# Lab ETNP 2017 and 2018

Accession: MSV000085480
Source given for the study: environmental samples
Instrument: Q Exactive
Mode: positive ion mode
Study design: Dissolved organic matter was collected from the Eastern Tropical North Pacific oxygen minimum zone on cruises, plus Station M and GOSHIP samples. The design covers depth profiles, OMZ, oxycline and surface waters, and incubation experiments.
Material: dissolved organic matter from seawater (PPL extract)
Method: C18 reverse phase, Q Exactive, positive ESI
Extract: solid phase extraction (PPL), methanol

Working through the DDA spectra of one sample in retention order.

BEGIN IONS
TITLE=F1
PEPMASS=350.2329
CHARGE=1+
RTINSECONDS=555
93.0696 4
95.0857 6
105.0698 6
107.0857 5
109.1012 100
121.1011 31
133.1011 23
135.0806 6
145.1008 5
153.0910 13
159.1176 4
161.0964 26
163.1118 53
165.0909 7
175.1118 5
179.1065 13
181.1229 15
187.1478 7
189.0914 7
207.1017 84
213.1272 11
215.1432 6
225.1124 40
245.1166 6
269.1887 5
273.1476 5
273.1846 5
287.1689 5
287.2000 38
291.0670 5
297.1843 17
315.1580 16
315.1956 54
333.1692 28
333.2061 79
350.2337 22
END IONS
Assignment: Ion C20H32NO4+, likely [M+NH4]+ of C20H28O4; structure open.
Peak assignments: 93.0696 = C7H9+; 95.0857 = C7H11+; 105.0698 = C8H9+; 107.0857 = C8H11+; 109.1012 = C8H13+; 121.1011 = C9H13+; 133.1011 = C10H13+; 135.0806 = C9H11O+; 145.1008 = C11H13+; 153.0910 = C9H13O2+; 159.1176 = C12H15+; 161.0964 = C11H13O+; 163.1118 = C11H15O+; 165.0909 = C10H13O2+; 175.1118 = C12H15O+; 179.1065 = C11H15O2+; 181.1229 = C11H17O2+; 187.1478 = C14H19+; 189.0914 = C12H13O2+; 207.1017 = C12H15O3+; 215.1432 = C15H19O+; 225.1124 = C12H17O4+; 273.1846 = C18H25O2+ (C2H7NO2 lost); 287.2000 = C19H27O2+ (CH5NO2 lost); 297.1843 = C20H25O2+ (2 H2O + NH3 lost); 315.1956 = C20H27O3+ (H2O + NH3 lost); 333.2061 = C20H29O4+ (NH3 lost); 350.2337 = C20H32NO4+ (precursor)

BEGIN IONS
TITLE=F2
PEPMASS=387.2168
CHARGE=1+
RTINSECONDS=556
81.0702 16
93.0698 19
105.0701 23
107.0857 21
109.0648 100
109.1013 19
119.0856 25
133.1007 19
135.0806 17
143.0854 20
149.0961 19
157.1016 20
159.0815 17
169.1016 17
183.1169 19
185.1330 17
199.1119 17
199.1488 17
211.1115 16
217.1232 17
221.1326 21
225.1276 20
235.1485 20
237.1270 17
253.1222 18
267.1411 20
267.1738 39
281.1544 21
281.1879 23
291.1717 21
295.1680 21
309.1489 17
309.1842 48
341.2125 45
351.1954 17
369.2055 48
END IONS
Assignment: Unassigned.

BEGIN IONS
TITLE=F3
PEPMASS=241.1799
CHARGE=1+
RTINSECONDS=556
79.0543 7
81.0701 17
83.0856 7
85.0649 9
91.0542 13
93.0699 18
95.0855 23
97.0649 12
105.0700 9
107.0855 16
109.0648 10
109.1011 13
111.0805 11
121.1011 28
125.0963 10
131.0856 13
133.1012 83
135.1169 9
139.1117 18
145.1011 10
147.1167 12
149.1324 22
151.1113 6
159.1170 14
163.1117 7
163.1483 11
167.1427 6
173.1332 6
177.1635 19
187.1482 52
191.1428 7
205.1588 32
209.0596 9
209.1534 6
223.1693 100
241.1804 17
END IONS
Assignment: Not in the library, but it fragments like FA 18:2;O offset by -56.0626 = -C4H8. Ion C14H25O3+, neutral C14H24O3. Treat the relationship as a lead only.
Peak assignments: 79.0543 = C6H7+; 81.0701 = C6H9+; 83.0856 = C6H11+; 91.0542 = C7H7+; 93.0699 = C7H9+; 95.0855 = C7H11+; 97.0649 = C6H9O+; 105.0700 = C8H9+; 107.0855 = C8H11+; 109.0648 = C7H9O+; 109.1011 = C8H13+; 111.0805 = C7H11O+; 121.1011 = C9H13+; 125.0963 = C8H13O+; 131.0856 = C10H11+; 135.1169 = C10H15+; 139.1117 = C9H15O+; 145.1011 = C11H13+ (C3H12O3 lost); 147.1167 = C11H15+ (C3H10O3 lost); 149.1324 = C11H17+ (C3H8O3 lost); 151.1113 = C10H15O+ (C4H10O2 lost); 159.1170 = C12H15+ (C2H10O3 lost); 163.1117 = C11H15O+ (C3H10O2 lost); 163.1483 = C12H19+ (C2H6O3 lost); 167.1427 = C11H19O+ (C3H6O2 lost); 173.1332 = C13H17+ (CH8O3 lost); 177.1635 = C13H21+ (CH2O2 + H2O lost); 187.1482 = C14H19+ (3 H2O lost); 205.1588 = C14H21O+ (2 H2O lost); 209.1534 = C13H21O2+ (CH4O lost); 223.1693 = C14H23O2+ (H2O lost); 241.1804 = C14H25O3+ (precursor)

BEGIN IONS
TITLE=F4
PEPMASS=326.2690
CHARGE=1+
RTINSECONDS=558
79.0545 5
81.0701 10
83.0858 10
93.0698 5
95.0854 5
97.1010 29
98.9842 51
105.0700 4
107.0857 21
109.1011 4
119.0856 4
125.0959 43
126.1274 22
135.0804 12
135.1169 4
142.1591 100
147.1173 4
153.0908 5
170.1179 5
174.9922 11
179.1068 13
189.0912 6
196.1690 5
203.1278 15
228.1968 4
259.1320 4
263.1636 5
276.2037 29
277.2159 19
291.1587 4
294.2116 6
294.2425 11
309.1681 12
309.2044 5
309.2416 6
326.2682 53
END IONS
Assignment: Composition C19H36NO3+; not identified further.
Peak assignments: 79.0545 = C6H7+; 81.0701 = C6H9+; 83.0858 = C6H11+; 93.0698 = C7H9+; 95.0854 = C7H11+; 97.1010 = C7H13+; 105.0700 = C8H9+; 107.0857 = C8H11+; 109.1011 = C8H13+; 119.0856 = C9H11+; 125.0959 = C8H13O+; 126.1274 = C8H16N+; 135.0804 = C9H11O+; 135.1169 = C10H15+; 142.1591 = C9H20N+; 147.1173 = C11H15+; 153.0908 = C9H13O2+; 170.1179 = C9H16NO2+; 179.1068 = C11H15O2+; 196.1690 = C12H22NO+; 228.1968 = C13H26NO2+ (C6H10O lost); 277.2159 = C18H29O2+ (CH7NO lost); 294.2425 = C18H32NO2+ (CH4O lost); 309.2416 = C19H33O3+ (NH3 lost); 326.2682 = C19H36NO3+ (precursor)

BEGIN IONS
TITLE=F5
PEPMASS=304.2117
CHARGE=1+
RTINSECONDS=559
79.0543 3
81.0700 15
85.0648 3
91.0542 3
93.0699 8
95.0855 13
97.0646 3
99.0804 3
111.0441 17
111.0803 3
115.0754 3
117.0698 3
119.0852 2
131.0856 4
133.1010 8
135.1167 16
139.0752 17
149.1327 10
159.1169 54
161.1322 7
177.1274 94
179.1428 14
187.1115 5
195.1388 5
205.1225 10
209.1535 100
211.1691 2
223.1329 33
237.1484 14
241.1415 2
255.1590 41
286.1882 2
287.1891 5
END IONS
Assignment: Composition C15H30NO5+; not identified further.
Peak assignments: 81.0700 = C6H9+; 93.0699 = C7H9+; 95.0855 = C7H11+; 111.0441 = C6H7O2+; 131.0856 = C10H11+; 133.1010 = C10H13+; 135.1167 = C10H15+; 139.0752 = C8H11O2+; 149.1327 = C11H17+; 159.1169 = C12H15+; 161.1322 = C12H17+; 177.1274 = C12H17O+; 179.1428 = C12H19O+; 187.1115 = C13H15O+; 195.1388 = C12H19O2+; 205.1225 = C13H17O2+ (C2H13NO3 lost); 209.1535 = C13H21O2+ (C2H9NO3 lost); 223.1329 = C13H19O3+ (C2H11NO2 lost); 237.1484 = C14H21O3+ (CH9NO2 lost); 255.1590 = C14H23O4+ (CH7NO lost)

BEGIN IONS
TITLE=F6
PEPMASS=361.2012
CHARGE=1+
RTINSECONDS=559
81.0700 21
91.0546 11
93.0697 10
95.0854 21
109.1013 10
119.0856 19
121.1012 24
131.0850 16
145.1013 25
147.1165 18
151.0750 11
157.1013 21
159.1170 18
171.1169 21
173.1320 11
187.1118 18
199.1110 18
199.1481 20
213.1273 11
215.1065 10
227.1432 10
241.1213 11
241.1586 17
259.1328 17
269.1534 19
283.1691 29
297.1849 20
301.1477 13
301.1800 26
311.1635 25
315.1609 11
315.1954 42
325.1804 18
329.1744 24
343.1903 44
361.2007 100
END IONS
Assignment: Composition C21H29O5+; not identified further.
Peak assignments: 81.0700 = C6H9+; 91.0546 = C7H7+; 93.0697 = C7H9+; 95.0854 = C7H11+; 109.1013 = C8H13+; 119.0856 = C9H11+; 121.1012 = C9H13+; 131.0850 = C10H11+; 145.1013 = C11H13+; 147.1165 = C11H15+; 151.0750 = C9H11O2+; 157.1013 = C12H13+; 159.1170 = C12H15+; 171.1169 = C13H15+; 173.1320 = C13H17+; 187.1118 = C13H15O+; 199.1110 = C14H15O+; 199.1481 = C15H19+; 213.1273 = C15H17O+; 215.1065 = C14H15O2+; 227.1432 = C16H19O+; 241.1586 = C17H21O+; 259.1328 = C16H19O3+; 269.1534 = C18H21O2+ (C3H8O3 lost); 283.1691 = C19H23O2+ (C2H6O3 lost); 297.1849 = C20H25O2+ (CH2O2 + H2O lost); 301.1800 = C19H25O3+ (C2H4O2 lost); 311.1635 = C20H23O3+ (CH6O2 lost); 315.1954 = C20H27O3+ (CH2O2 lost); 325.1804 = C21H25O3+ (2 H2O lost); 329.1744 = C20H25O4+ (CH4O lost); 343.1903 = C21H27O4+ (H2O lost); 361.2007 = C21H29O5+ (precursor)

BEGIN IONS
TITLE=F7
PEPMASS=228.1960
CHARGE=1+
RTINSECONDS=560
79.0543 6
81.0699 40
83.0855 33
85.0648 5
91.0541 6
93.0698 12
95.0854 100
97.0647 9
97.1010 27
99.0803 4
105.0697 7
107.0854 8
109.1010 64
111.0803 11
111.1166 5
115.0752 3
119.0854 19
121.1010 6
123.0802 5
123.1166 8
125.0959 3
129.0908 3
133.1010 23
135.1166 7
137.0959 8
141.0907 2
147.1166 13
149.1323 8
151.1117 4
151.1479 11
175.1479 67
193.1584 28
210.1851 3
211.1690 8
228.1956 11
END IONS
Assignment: Composition C13H26NO2+; not identified further. Likely class: Fatty Acyls.
Peak assignments: 79.0543 = C6H7+; 81.0699 = C6H9+; 83.0855 = C6H11+; 85.0648 = C5H9O+; 91.0541 = C7H7+; 93.0698 = C7H9+; 95.0854 = C7H11+; 97.0647 = C6H9O+; 97.1010 = C7H13+; 105.0697 = C8H9+; 107.0854 = C8H11+; 109.1010 = C8H13+; 111.0803 = C7H11O+; 111.1166 = C8H15+; 119.0854 = C9H11+; 121.1010 = C9H13+; 123.0802 = C8H11O+; 123.1166 = C9H15+; 133.1010 = C10H13+ (C3H13NO2 lost); 135.1166 = C10H15+ (C3H11NO2 lost); 147.1166 = C11H15+ (C2H11NO2 lost); 149.1323 = C11H17+ (C2H9NO2 lost); 151.1479 = C11H19+ (C2H7NO2 lost); 175.1479 = C13H19+ (2 H2O + NH3 lost); 193.1584 = C13H21O+ (H2O + NH3 lost); 211.1690 = C13H23O2+ (NH3 lost); 228.1956 = C13H26NO2+ (precursor)

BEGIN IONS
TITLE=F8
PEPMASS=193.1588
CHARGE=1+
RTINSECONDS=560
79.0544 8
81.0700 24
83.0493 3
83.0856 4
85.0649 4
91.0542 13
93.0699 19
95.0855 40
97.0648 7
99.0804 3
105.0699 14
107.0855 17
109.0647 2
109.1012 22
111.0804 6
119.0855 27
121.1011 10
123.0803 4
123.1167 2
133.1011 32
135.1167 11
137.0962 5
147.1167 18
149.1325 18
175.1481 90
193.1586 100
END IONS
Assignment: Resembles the [M+H-H2O]+ spectrum of FA 14:1 (m/z 209.1900); the precursor differs by -CH4. Ion formula C13H21O+. Treat the relationship as a lead only. Possibly an in-source product of F7.
Peak assignments: 79.0544 = C6H7+; 81.0700 = C6H9+; 83.0493 = C5H7O+; 83.0856 = C6H11+; 85.0649 = C5H9O+; 91.0542 = C7H7+; 93.0699 = C7H9+; 95.0855 = C7H11+ (C6H10O lost); 97.0648 = C6H9O+ (C7H12 lost); 99.0804 = C6H11O+ (C7H10 lost); 105.0699 = C8H9+ (C5H12O lost); 107.0855 = C8H11+ (C5H10O lost); 109.0647 = C7H9O+ (C6H12 lost); 109.1012 = C8H13+ (C5H8O lost); 111.0804 = C7H11O+ (C6H10 lost); 119.0855 = C9H11+ (C4H10O lost); 121.1011 = C9H13+ (C4H8O lost); 123.0803 = C8H11O+ (C5H10 lost); 123.1167 = C9H15+ (C4H6O lost); 133.1011 = C10H13+ (C3H8O lost); 135.1167 = C10H15+ (C3H6O lost); 137.0962 = C9H13O+ (C4H8 lost); 147.1167 = C11H15+ (C2H6O lost); 149.1325 = C11H17+ (C2H4O lost); 175.1481 = C13H19+ (H2O lost); 193.1586 = C13H21O+ (precursor)

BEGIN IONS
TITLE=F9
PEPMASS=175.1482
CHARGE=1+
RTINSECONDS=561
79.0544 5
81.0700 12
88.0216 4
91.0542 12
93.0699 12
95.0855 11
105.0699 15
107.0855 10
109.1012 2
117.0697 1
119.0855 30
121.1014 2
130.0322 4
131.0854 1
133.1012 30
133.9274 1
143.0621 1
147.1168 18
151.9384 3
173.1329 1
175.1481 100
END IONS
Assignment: Composition C13H19+; not identified further. Possibly formed in the source.
Peak assignments: 79.0544 = C6H7+ (C7H12 lost); 81.0700 = C6H9+ (C7H10 lost); 91.0542 = C7H7+ (C6H12 lost); 93.0699 = C7H9+ (C6H10 lost); 95.0855 = C7H11+ (C6H8 lost); 105.0699 = C8H9+ (C5H10 lost); 107.0855 = C8H11+ (C5H8 lost); 109.1012 = C8H13+ (C5H6 lost); 119.0855 = C9H11+ (C4H8 lost); 121.1014 = C9H13+ (C4H6 lost); 133.1012 = C10H13+ (C3H6 lost); 147.1168 = C11H15+ (C2H4 lost); 175.1481 = C13H19+ (precursor)

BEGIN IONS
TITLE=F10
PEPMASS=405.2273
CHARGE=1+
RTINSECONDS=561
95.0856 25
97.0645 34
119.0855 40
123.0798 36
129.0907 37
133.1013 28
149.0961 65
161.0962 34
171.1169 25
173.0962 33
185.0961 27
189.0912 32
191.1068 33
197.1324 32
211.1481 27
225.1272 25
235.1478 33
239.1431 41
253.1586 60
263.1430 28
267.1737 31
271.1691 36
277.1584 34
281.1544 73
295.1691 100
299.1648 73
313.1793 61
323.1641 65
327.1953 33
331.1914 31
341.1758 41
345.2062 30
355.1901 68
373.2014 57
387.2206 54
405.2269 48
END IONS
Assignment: Composition C23H33O6+; not identified further.
Peak assignments: 95.0856 = C7H11+; 97.0645 = C6H9O+; 119.0855 = C9H11+; 123.0798 = C8H11O+; 129.0907 = C7H13O2+; 133.1013 = C10H13+; 149.0961 = C10H13O+; 161.0962 = C11H13O+; 171.1169 = C13H15+; 173.0962 = C12H13O+; 185.0961 = C13H13O+; 189.0912 = C12H13O2+; 191.1068 = C12H15O2+; 197.1324 = C15H17+; 211.1481 = C16H19+; 225.1272 = C16H17O+; 239.1431 = C17H19O+; 253.1586 = C18H21O+; 267.1737 = C19H23O+; 271.1691 = C18H23O2+; 277.1584 = C20H21O+; 295.1691 = C20H23O2+; 299.1648 = C19H23O3+; 313.1793 = C20H25O3+ (C3H8O3 lost); 323.1641 = C21H23O3+ (C2H10O3 lost); 327.1953 = C21H27O3+ (C2H6O3 lost); 331.1914 = C20H27O4+ (C3H6O2 lost); 341.1758 = C21H25O4+ (C2H8O2 lost); 345.2062 = C21H29O4+ (C2H4O2 lost); 355.1901 = C22H27O4+ (CH6O2 lost); 373.2014 = C22H29O5+ (CH4O lost); 405.2269 = C23H33O6+ (precursor)

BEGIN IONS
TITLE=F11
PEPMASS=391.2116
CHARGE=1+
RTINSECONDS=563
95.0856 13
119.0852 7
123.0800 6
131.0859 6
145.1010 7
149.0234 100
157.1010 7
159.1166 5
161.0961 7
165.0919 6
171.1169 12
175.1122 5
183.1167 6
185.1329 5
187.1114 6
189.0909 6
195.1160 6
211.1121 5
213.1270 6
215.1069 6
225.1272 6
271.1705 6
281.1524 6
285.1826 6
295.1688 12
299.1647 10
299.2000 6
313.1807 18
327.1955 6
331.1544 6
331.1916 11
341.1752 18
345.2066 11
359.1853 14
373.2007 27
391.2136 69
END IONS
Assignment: Composition C22H31O6+; not identified further.
Peak assignments: 95.0856 = C7H11+; 119.0852 = C9H11+; 123.0800 = C8H11O+; 131.0859 = C10H11+; 145.1010 = C11H13+; 149.0234 = C8H5O3+; 157.1010 = C12H13+; 159.1166 = C12H15+; 161.0961 = C11H13O+; 165.0919 = C10H13O2+; 171.1169 = C13H15+; 175.1122 = C12H15O+; 183.1167 = C14H15+; 185.1329 = C14H17+; 187.1114 = C13H15O+; 189.0909 = C12H13O2+; 195.1160 = C15H15+; 211.1121 = C15H15O+; 213.1270 = C15H17O+; 215.1069 = C14H15O2+; 225.1272 = C16H17O+; 295.1688 = C20H23O2+ (C2H8O4 lost); 299.1647 = C19H23O3+ (C3H8O3 lost); 299.2000 = C20H27O2+ (C2H4O4 lost); 313.1807 = C20H25O3+ (C2H6O3 lost); 327.1955 = C21H27O3+ (CH2O2 + H2O lost); 331.1544 = C19H23O5+ (C3H8O lost); 331.1916 = C20H27O4+ (C2H4O2 lost); 341.1752 = C21H25O4+ (CH6O2 lost); 345.2066 = C21H29O4+ (CH2O2 lost); 359.1853 = C21H27O5+ (CH4O lost); 373.2007 = C22H29O5+ (H2O lost); 391.2136 = C22H31O6+ (precursor)

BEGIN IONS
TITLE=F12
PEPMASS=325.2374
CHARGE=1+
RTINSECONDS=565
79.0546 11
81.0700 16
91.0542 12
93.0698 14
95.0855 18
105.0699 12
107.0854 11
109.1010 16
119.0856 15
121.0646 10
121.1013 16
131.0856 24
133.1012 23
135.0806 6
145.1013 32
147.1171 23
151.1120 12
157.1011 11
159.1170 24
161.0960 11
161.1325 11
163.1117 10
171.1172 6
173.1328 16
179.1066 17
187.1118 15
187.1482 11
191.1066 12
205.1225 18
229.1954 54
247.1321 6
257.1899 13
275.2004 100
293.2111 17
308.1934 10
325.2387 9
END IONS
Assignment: Composition C19H33O4+; not identified further.
Peak assignments: 79.0546 = C6H7+; 81.0700 = C6H9+; 91.0542 = C7H7+; 93.0698 = C7H9+; 95.0855 = C7H11+; 105.0699 = C8H9+; 107.0854 = C8H11+; 109.1010 = C8H13+; 119.0856 = C9H11+; 121.0646 = C8H9O+; 121.1013 = C9H13+; 131.0856 = C10H11+; 133.1012 = C10H13+; 135.0806 = C9H11O+; 145.1013 = C11H13+; 147.1171 = C11H15+; 151.1120 = C10H15O+; 157.1011 = C12H13+; 159.1170 = C12H15+; 161.0960 = C11H13O+; 161.1325 = C12H17+; 163.1117 = C11H15O+; 171.1172 = C13H15+; 173.1328 = C13H17+; 179.1066 = C11H15O2+; 229.1954 = C17H25+ (C2H8O4 lost); 257.1899 = C18H25O+ (CH8O3 lost); 275.2004 = C18H27O2+ (CH6O2 lost); 293.2111 = C18H29O3+ (CH4O lost); 325.2387 = C19H33O4+ (precursor)

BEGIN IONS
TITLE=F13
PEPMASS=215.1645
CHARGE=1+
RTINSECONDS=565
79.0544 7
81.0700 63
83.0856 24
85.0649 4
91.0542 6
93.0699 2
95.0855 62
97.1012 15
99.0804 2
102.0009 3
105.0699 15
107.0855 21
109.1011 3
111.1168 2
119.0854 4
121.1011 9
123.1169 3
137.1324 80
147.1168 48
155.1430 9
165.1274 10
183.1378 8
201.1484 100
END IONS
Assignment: Ion C12H23O3+, likely [M+H]+ of C12H22O3; structure open.
Peak assignments: 79.0544 = C6H7+; 81.0700 = C6H9+; 83.0856 = C6H11+; 85.0649 = C5H9O+; 91.0542 = C7H7+; 95.0855 = C7H11+; 97.1012 = C7H13+; 105.0699 = C8H9+; 107.0855 = C8H11+; 119.0854 = C9H11+ (C3H12O3 lost); 121.1011 = C9H13+ (C3H10O3 lost); 137.1324 = C10H17+ (C2H6O3 lost); 147.1168 = C11H15+ (CH8O3 lost); 155.1430 = C10H19O+ (C2H4O2 lost); 165.1274 = C11H17O+ (CH6O2 lost); 183.1378 = C11H19O2+ (CH4O lost); 201.1484 = C11H21O3+ (CH2 lost)

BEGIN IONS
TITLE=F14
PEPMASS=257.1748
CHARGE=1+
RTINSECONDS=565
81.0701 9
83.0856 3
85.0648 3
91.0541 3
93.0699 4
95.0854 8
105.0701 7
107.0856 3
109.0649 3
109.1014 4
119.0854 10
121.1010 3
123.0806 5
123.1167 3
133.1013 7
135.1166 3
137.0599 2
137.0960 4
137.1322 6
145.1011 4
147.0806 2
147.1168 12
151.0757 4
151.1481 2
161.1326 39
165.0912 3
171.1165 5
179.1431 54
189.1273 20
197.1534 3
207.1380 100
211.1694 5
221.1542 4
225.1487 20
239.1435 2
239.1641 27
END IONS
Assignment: Composition C14H25O4+; not identified further.
Peak assignments: 81.0701 = C6H9+; 93.0699 = C7H9+; 95.0854 = C7H11+; 105.0701 = C8H9+; 119.0854 = C9H11+; 123.0806 = C8H11O+; 133.1013 = C10H13+; 137.1322 = C10H17+; 145.1011 = C11H13+; 147.1168 = C11H15+; 161.1326 = C12H17+ (C2H8O4 lost); 171.1165 = C13H15+ (CH10O4 lost); 179.1431 = C12H19O+ (C2H6O3 lost); 189.1273 = C13H17O+ (CH8O3 lost); 207.1380 = C13H19O2+ (CH6O2 lost); 211.1694 = C13H23O2+ (CH2O2 lost); 225.1487 = C13H21O3+ (CH4O lost); 239.1641 = C14H23O3+ (H2O lost)

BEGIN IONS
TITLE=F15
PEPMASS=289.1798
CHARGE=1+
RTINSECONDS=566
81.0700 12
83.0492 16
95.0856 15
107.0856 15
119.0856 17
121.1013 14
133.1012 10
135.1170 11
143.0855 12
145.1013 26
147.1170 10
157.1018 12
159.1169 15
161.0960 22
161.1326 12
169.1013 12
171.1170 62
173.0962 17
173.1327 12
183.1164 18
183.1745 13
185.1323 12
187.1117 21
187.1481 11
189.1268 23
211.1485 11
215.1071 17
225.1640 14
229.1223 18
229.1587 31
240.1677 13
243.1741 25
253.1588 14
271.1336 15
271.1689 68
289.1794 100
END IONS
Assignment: Composition C18H25O3+; not identified further.
Peak assignments: 81.0700 = C6H9+; 83.0492 = C5H7O+; 95.0856 = C7H11+; 107.0856 = C8H11+; 119.0856 = C9H11+; 121.1013 = C9H13+; 133.1012 = C10H13+; 135.1170 = C10H15+; 143.0855 = C11H11+; 145.1013 = C11H13+; 147.1170 = C11H15+; 157.1018 = C12H13+; 159.1169 = C12H15+; 161.0960 = C11H13O+; 161.1326 = C12H17+; 169.1013 = C13H13+; 171.1170 = C13H15+; 173.0962 = C12H13O+; 173.1327 = C13H17+; 183.1164 = C14H15+; 185.1323 = C14H17+; 187.1117 = C13H15O+; 187.1481 = C14H19+; 189.1268 = C13H17O+; 211.1485 = C16H19+ (C2H6O3 lost); 215.1071 = C14H15O2+ (C4H10O lost); 225.1640 = C17H21+ (CH2O2 + H2O lost); 229.1223 = C15H17O2+ (C3H8O lost); 229.1587 = C16H21O+ (C2H4O2 lost); 243.1741 = C17H23O+ (CH2O2 lost); 253.1588 = C18H21O+ (2 H2O lost); 271.1689 = C18H23O2+ (H2O lost); 289.1794 = C18H25O3+ (precursor)

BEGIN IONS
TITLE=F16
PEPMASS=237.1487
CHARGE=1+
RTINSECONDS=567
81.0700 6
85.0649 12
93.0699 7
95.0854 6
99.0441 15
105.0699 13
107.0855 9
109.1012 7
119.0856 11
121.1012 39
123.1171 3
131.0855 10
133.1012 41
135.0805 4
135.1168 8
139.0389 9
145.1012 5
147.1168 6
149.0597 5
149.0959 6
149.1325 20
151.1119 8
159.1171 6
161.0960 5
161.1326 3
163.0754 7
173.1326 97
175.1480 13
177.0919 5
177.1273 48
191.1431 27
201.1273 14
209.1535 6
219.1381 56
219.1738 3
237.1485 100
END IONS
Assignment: Composition C14H21O3+; not identified further.
Peak assignments: 81.0700 = C6H9+; 85.0649 = C5H9O+; 93.0699 = C7H9+; 95.0854 = C7H11+; 99.0441 = C5H7O2+; 105.0699 = C8H9+; 107.0855 = C8H11+; 109.1012 = C8H13+; 119.0856 = C9H11+; 121.1012 = C9H13+; 131.0855 = C10H11+; 133.1012 = C10H13+; 135.0805 = C9H11O+; 135.1168 = C10H15+; 139.0389 = C7H7O3+ (C7H14 lost); 145.1012 = C11H13+ (C3H8O3 lost); 147.1168 = C11H15+ (C3H6O3 lost); 149.0597 = C9H9O2+ (C5H12O lost); 149.0959 = C10H13O+ (C4H8O2 lost); 149.1325 = C11H17+ (C3H4O3 lost); 151.1119 = C10H15O+ (C4H6O2 lost); 159.1171 = C12H15+ (C2H6O3 lost); 161.0960 = C11H13O+ (C3H8O2 lost); 163.0754 = C10H11O2+ (C4H10O lost); 173.1326 = C13H17+ (CH2O2 + H2O lost); 175.1480 = C13H19+ (CH2O3 lost); 177.0919 = C11H13O2+ (C3H8O lost); 177.1273 = C12H17O+ (C2H4O2 lost); 191.1431 = C13H19O+ (CH2O2 lost); 201.1273 = C14H17O+ (2 H2O lost); 209.1535 = C13H21O2+ (CO lost); 219.1381 = C14H19O2+ (H2O lost); 237.1485 = C14H21O3+ (precursor)

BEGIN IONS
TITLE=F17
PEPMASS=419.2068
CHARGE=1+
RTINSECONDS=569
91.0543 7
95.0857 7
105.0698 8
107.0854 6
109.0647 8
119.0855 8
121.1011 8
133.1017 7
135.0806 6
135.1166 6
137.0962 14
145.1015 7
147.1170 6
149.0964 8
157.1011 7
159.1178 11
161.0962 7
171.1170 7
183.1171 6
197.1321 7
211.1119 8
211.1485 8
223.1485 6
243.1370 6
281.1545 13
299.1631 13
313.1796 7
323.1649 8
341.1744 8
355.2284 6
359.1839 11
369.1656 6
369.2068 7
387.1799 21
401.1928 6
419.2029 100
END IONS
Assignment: Unassigned.

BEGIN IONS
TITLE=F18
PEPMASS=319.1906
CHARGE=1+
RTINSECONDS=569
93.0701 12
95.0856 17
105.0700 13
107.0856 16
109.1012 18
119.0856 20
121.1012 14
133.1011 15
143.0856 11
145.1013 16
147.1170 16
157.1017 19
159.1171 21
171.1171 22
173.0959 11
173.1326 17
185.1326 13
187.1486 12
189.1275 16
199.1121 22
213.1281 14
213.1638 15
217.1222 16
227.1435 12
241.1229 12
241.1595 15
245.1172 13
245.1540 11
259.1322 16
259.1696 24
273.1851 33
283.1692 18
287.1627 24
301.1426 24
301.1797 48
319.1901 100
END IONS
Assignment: Composition C19H27O4+; not identified further.
Peak assignments: 93.0701 = C7H9+; 95.0856 = C7H11+; 105.0700 = C8H9+; 107.0856 = C8H11+; 109.1012 = C8H13+; 119.0856 = C9H11+; 121.1012 = C9H13+; 133.1011 = C10H13+; 143.0856 = C11H11+; 145.1013 = C11H13+; 147.1170 = C11H15+; 157.1017 = C12H13+; 159.1171 = C12H15+; 171.1171 = C13H15+; 173.0959 = C12H13O+; 173.1326 = C13H17+; 185.1326 = C14H17+; 187.1486 = C14H19+; 189.1275 = C13H17O+; 199.1121 = C14H15O+; 213.1281 = C15H17O+; 213.1638 = C16H21+; 217.1222 = C14H17O2+; 227.1435 = C16H19O+ (C3H8O3 lost); 241.1229 = C16H17O2+ (C3H10O2 lost); 241.1595 = C17H21O+ (C2H6O3 lost); 245.1172 = C15H17O3+ (C4H10O lost); 245.1540 = C16H21O2+ (C3H6O2 lost); 259.1322 = C16H19O3+ (C3H8O lost); 259.1696 = C17H23O2+ (C2H4O2 lost); 273.1851 = C18H25O2+ (CH2O2 lost); 283.1692 = C19H23O2+ (2 H2O lost); 301.1797 = C19H25O3+ (H2O lost); 319.1901 = C19H27O4+ (precursor)
